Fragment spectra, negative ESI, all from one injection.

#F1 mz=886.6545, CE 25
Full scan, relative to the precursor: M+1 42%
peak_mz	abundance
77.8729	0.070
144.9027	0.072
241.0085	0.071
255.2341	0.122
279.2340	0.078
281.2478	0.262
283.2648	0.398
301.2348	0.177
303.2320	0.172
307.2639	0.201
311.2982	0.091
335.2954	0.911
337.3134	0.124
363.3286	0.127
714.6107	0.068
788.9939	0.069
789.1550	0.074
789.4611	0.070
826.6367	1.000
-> phosphatidylcholine; PC 18:0_22:2; C48H92NO8P; [M+HCOO]-. Double-bond positions are not determined. Retention 12.1 min.
Annotated peaks: 335.2954 C22H39O2-; 307.2639 C20H35O2-; 303.2320 C20H31O2-; 283.2648 C18H35O2-; 281.2478 C18H33O2-

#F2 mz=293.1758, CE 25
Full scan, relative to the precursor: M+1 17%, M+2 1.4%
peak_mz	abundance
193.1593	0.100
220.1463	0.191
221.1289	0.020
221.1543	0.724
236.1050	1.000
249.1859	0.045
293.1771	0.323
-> Composition C17H25O4-; not identified further. Retention 12.1 min.
Annotated peaks: 293.1771 precursor; 249.1859 C16H25O2- (CO2 lost); 236.1050 C13H16O4-•; 221.1543 C14H21O2- (C3H4O2 lost); 220.1463 C14H20O2-•; 193.1593 C13H21O-

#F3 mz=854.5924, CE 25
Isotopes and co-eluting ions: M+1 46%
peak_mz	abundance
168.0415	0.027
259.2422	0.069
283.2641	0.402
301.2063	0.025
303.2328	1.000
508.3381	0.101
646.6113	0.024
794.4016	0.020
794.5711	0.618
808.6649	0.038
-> phosphatidylcholine; PC 18:0_20:4; C46H84NO8P; [M+HCOO]-. Retention 12.1 min.
Annotated peaks: 794.5711 C45H81NO8P- (C2H4O2 lost); 303.2328 C20H31O2-; 283.2641 C18H35O2-; 259.2422 C19H31-

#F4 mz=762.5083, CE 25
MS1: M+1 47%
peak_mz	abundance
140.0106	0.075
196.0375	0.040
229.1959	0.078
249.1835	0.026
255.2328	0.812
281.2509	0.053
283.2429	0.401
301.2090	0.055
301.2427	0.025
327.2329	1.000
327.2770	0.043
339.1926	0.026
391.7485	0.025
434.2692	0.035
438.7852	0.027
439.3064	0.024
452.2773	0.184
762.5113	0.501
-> phosphatidylethanolamine; PE 16:0_22:6; C43H74NO8P; [M-H]-. Chain lengths come from the fragments; sn-positions and double-bond positions are open. Retention 12.1 min.
Annotated peaks: 762.5113 precursor; 452.2773 C21H43NO7P-; 327.2329 C22H31O2-; 283.2429 C21H31-; 255.2328 C16H31O2-; 229.1959 C17H25-

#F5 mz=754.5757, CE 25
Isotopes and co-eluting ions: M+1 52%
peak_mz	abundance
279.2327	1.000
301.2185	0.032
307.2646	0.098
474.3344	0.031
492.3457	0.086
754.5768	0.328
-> [M-H]- of PE O-38:3, C43H82NO7P. Retention 12.1 min.
Annotated peaks: 754.5768 precursor; 492.3457 C25H51NO6P-; 307.2646 C20H35O2-; 279.2327 C18H31O2-

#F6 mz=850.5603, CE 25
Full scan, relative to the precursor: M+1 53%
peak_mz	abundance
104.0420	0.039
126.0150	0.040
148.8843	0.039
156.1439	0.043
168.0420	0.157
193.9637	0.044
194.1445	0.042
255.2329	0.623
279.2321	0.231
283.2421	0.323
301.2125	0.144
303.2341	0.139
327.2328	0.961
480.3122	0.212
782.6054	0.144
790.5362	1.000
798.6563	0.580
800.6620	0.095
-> Level 3: PC 16:0_22:6 | C46H80NO8P | [M+HCOO]-. Chain lengths come from the fragments; sn-positions and double-bond positions are open. Retention 12.1 min.
Annotated peaks: 790.5362 C45H77NO8P- (C2H4O2 lost); 480.3122 C30H42NO4-; 327.2328 C22H31O2-; 283.2421 C21H31-; 279.2321 C18H31O2-; 255.2329 C16H31O2-; 168.0420 C8H8O4-•

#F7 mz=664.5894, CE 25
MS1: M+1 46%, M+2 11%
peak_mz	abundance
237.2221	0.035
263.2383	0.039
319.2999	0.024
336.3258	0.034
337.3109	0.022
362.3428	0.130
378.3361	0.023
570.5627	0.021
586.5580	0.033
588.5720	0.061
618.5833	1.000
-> Composition C41H78NO5-; not identified further. Class: Sphingolipids. Retention 12.2 min.
Annotated peaks: 618.5833 C40H76NO3- (CH2O2 lost); 588.5720 C39H74NO2- (C2H4O3 lost); 362.3428 C24H44NO-

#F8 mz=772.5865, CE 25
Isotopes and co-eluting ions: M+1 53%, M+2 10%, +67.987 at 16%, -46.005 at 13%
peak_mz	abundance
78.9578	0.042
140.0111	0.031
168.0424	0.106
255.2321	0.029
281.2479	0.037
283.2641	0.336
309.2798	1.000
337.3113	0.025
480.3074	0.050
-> PE 18:0_20:1, C43H84NO8P, [M-H]-; phosphatidylethanolamine by its class-specific fragments. Double-bond positions are not determined. Retention 12.2 min.
Annotated peaks: 309.2798 C20H37O2-; 283.2641 C18H35O2-; 168.0424 C4H11NO4P-

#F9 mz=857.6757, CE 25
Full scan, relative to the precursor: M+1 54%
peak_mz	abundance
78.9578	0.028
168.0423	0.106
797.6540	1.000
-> [M+HCOO]- of SM 42:2;O2, C47H93N2O6P. Retention 12.2 min.
Annotated peaks: 797.6540 C46H90N2O6P- (C2H4O2 lost); 168.0423 C4H11NO4P-

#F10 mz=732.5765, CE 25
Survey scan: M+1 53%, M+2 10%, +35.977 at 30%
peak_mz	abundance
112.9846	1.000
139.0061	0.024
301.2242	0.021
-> Composition C42H79NNaO7-; not identified further. Another ion of the same compound would help confirm this. Retention 12.2 min.
Annotated peaks: 112.9846 C2H2NaO4-

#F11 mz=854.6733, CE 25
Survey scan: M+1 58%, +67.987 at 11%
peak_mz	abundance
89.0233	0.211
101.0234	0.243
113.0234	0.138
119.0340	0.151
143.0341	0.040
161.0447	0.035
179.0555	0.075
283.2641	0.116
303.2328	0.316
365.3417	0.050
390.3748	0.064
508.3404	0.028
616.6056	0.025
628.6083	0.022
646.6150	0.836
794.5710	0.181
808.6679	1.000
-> Composition C49H92NO10-; not identified further. Retention 12.2 min.
Annotated peaks: 808.6679 C48H90NO8- (CH2O2 lost); 646.6150 C42H80NO3-; 390.3748 C26H48NO-; 365.3417 C24H45O2-; 303.2328 C20H31O2-; 283.2641 C18H35O2-; 179.0555 C6H11O6-; 143.0341 C6H7O4-; 119.0340 C4H7O4-; 113.0234 C5H5O3-; 101.0234 C4H5O3-; 89.0233 C3H5O3-

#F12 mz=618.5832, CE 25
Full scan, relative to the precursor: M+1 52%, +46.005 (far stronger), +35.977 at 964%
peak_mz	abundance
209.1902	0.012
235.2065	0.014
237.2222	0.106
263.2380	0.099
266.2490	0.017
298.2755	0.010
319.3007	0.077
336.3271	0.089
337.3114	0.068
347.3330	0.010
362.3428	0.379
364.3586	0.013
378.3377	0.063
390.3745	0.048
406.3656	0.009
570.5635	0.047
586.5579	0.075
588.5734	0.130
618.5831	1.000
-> Composition C40H76NO3-; not identified further. Class: Sphingolipids. Retention 12.2 min.
Annotated peaks: 618.5831 precursor; 588.5734 C39H74NO2- (CH2O lost); 586.5579 C39H72NO2- (CH4O lost); 390.3745 C26H48NO-; 378.3377 C24H44NO2-; 362.3428 C24H44NO-; 337.3114 C22H41O2-; 336.3271 C22H42NO-; 319.3007 C22H39O-; 266.2490 C17H32NO-; 263.2380 C18H31O-; 237.2222 C16H29O-

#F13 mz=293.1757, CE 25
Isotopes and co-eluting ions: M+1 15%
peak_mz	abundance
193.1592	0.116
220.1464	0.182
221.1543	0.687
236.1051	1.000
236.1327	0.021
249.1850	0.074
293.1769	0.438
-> Composition C17H25O4-; not identified further. Retention 12.3 min.
Annotated peaks: 293.1769 precursor; 249.1850 C16H25O2- (CO2 lost); 236.1051 C13H16O4-•; 221.1543 C14H21O2- (C3H4O2 lost); 220.1464 C14H20O2-•; 193.1592 C13H21O-

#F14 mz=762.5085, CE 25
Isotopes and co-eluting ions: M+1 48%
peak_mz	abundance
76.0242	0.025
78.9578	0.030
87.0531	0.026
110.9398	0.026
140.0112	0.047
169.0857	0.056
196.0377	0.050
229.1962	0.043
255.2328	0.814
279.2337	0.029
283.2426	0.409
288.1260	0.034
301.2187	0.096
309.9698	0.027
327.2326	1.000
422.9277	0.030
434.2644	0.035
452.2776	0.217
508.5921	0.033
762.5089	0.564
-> Lipid: PE 16:0_22:6 (C43H74NO8P, [M-H]-). Double-bond positions are not determined. Retention 12.3 min.
Annotated peaks: 762.5089 precursor; 452.2776 C21H43NO7P-; 327.2326 C22H31O2-; 283.2426 C21H31-; 255.2328 C16H31O2-; 229.1962 C17H25-; 196.0377 C5H11NO5P-; 140.0112 C2H7NO4P-

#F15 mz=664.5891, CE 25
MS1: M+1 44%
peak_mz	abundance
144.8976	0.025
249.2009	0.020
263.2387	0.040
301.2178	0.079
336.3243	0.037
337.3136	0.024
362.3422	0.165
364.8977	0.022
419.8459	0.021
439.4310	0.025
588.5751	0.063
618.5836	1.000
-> Composition C41H78NO5-; not identified further. Class: Sphingolipids. Retention 12.3 min.
Annotated peaks: 618.5836 C40H76NO3- (CH2O2 lost); 362.3422 C24H44NO-; 301.2178 C20H29O2-; 263.2387 C18H31O-

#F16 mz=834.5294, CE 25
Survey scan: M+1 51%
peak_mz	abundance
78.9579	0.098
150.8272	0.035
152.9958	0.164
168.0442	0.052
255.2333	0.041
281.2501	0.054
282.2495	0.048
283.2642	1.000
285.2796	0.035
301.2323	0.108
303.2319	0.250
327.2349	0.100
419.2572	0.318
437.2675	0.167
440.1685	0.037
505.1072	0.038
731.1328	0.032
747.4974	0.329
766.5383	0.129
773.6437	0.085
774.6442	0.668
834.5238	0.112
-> Likely formula C46H78NO10P ([M-H]-, ion C46H77NO10P-). Class: Glycerophospholipids. Retention 12.3 min.
Annotated peaks: 834.5238 precursor; 747.4974 C43H72O8P- (C3H5NO2 lost); 437.2675 C21H42O7P-; 419.2572 C21H40O6P-; 303.2319 C20H31O2-; 283.2642 C18H35O2-; 255.2333 C16H31O2-; 152.9958 C3H6O5P-

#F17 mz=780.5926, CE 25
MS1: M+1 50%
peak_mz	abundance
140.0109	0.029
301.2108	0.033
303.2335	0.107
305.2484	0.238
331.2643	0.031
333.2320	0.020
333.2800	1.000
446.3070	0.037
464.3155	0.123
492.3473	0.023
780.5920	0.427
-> Likely formula C45H84NO7P ([M-H]-, ion C45H83NO7P-). Class: Glycerophospholipids. Retention 12.3 min.
Annotated peaks: 780.5920 precursor; 464.3155 C23H47NO6P-; 333.2800 C22H37O2-; 305.2484 C20H33O2-; 303.2335 C20H31O2-

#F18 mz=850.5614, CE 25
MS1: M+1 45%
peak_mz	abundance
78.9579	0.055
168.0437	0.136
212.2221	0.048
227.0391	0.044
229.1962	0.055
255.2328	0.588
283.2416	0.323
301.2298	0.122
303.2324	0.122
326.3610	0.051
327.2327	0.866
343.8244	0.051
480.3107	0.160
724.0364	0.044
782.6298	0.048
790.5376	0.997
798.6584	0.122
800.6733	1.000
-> [M+HCOO]- of PC 16:0_22:6, C46H80NO8P (rule-based lipid annotation). Double-bond positions are not determined. Retention 12.3 min.
Annotated peaks: 790.5376 C45H77NO8P- (C2H4O2 lost); 480.3107 C30H42NO4-; 327.2327 C22H31O2-; 303.2324 C20H31O2-; 255.2328 C16H31O2-; 229.1962 C17H25-; 168.0437 C4H11NO4P-

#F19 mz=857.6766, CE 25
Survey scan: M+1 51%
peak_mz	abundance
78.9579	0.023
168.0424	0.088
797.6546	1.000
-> [M+HCOO]- of SM 42:2;O2, C47H93N2O6P. Retention 12.4 min.
Annotated peaks: 797.6546 C46H90N2O6P- (C2H4O2 lost); 168.0424 C4H11NO4P-

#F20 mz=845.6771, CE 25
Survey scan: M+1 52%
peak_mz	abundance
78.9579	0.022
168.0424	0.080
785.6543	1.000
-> Likely formula C46H93N2O6P ([M+HCOO]-, ion C47H94N2O8P-). Class: Sphingolipids. Retention 12.4 min.
Annotated peaks: 785.6543 C45H90N2O6P- (C2H4O2 lost); 168.0424 C4H11NO4P-

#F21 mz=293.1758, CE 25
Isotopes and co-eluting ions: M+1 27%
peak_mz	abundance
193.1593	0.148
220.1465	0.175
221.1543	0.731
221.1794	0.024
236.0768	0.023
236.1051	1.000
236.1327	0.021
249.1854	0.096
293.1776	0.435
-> Composition C17H25O4-; not identified further. Retention 12.4 min.
Annotated peaks: 293.1776 precursor; 249.1854 C16H25O2- (CO2 lost); 236.1051 C13H16O4-•; 221.1543 C14H21O2- (C3H4O2 lost); 220.1465 C14H20O2-•; 193.1593 C13H21O-

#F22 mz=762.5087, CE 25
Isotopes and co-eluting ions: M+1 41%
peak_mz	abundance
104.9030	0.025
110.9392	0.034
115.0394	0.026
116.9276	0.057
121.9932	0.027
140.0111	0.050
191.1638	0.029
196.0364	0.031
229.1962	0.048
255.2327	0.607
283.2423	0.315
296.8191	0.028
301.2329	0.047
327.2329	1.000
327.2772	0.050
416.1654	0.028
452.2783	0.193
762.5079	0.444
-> Lipid: PE 16:0_22:6 (C43H74NO8P, [M-H]-). Retention 12.4 min.
Annotated peaks: 762.5079 precursor; 452.2783 C21H43NO7P-; 327.2329 C22H31O2-; 283.2423 C21H31-; 255.2327 C16H31O2-; 229.1962 C17H25-; 140.0111 C2H7NO4P-

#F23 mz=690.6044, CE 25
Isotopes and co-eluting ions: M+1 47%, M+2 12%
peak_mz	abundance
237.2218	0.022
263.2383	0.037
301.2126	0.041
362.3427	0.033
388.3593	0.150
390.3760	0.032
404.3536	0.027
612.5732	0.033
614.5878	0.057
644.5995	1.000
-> Composition C43H80NO5-; not identified further. Retention 12.4 min.
Annotated peaks: 644.5995 C42H78NO3- (CH2O2 lost); 614.5878 C41H76NO2- (C2H4O3 lost); 388.3593 C26H46NO-

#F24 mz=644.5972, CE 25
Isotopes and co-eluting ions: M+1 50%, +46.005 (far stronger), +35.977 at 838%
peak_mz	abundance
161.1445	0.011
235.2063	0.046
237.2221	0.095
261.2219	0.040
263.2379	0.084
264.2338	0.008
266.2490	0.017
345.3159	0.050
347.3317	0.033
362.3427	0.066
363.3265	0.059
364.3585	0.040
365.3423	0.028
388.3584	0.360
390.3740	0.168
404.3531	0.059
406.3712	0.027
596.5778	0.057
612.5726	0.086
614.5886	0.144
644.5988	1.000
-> Composition C42H78NO3-; not identified further. Class: Sphingolipids. Retention 12.4 min.
Annotated peaks: 644.5988 precursor; 614.5886 C41H76NO2- (CH2O lost); 612.5726 C41H74NO2- (CH4O lost); 596.5778 C41H74NO- (CH4O2 lost); 404.3531 C26H46NO2-; 390.3740 C26H48NO-; 388.3584 C26H46NO-; 365.3423 C24H45O2-; 364.3585 C24H46NO-; 363.3265 C24H43O2-; 362.3427 C24H44NO-; 347.3317 C24H43O-; 345.3159 C24H41O-; 266.2490 C17H32NO-; 263.2379 C18H31O-; 261.2219 C18H29O-; 237.2221 C16H29O-; 235.2063 C16H27O-

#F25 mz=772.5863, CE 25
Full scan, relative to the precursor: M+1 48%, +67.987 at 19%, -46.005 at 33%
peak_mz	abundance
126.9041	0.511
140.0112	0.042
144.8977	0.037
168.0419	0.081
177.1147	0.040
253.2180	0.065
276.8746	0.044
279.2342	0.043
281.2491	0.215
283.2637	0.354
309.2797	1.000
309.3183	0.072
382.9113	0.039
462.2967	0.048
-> Lipid: PE 18:0_20:1 (C43H84NO8P, [M-H]-). Retention 12.4 min.
Annotated peaks: 309.2797 C20H37O2-; 283.2637 C18H35O2-; 281.2491 C18H33O2-; 253.2180 C16H29O2-; 140.0112 C2H7NO4P-

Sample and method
Source: Mus musculus
MS platform: Thermo Q Exactive Plus Orbitrap
Sample metadata: treatment: 24 h fasting then N-acetylcysteine; genotype: wild type; material: liver; time: 3 h NAC; method: negative mode, reversed phase C18; chromatography: Reversed phase; ACQUITY UPLC CSH C18 (100 x 2.1mm,1.7um)
Project: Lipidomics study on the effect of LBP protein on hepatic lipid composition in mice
